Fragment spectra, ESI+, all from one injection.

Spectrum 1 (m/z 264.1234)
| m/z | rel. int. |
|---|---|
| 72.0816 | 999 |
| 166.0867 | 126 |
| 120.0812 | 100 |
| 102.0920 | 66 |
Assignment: Fragment formulas: 166.0867 C9H12NO2+, 120.0812 C8H10N+, 102.0920 C5H12NO+, 72.0816 C4H10N+. The ion is C14H18NO4+. Likely class: Carboxylic acids and derivatives. Retention 409 s.

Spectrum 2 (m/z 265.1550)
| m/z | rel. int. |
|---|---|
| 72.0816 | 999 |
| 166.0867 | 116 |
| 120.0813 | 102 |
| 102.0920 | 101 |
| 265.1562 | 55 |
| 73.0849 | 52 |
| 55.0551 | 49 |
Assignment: Fragments: 166.0867 C9H12NO2+, 120.0813 C8H10N+, 72.0816 C4H10N+, 55.0551 C4H7+. Level 2: Valylphenylalanine | C14H20N2O3 | [M+H]+ | CC(C)C(N)C(=O)NC(Cc1ccccc1)C(=O)O. Belongs to Organic acids and derivatives / Carboxylic acids and derivatives. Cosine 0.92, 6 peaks. Retention 409 s.

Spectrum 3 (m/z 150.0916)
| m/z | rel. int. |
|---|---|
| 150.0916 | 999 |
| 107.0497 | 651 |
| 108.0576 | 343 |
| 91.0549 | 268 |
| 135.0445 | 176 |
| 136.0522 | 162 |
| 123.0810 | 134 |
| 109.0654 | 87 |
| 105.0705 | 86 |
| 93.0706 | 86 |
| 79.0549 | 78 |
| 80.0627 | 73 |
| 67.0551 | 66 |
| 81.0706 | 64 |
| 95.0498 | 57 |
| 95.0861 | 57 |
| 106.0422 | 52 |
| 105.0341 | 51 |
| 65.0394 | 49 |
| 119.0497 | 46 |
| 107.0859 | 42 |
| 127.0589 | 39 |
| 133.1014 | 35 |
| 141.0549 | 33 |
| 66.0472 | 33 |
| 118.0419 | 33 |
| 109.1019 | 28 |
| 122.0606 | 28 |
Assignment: The ion is C9H12NO+. Retention 409 s.

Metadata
Source: Cyrtopodium glutiniferum
MS platform: Q Exactive Plus
Preparation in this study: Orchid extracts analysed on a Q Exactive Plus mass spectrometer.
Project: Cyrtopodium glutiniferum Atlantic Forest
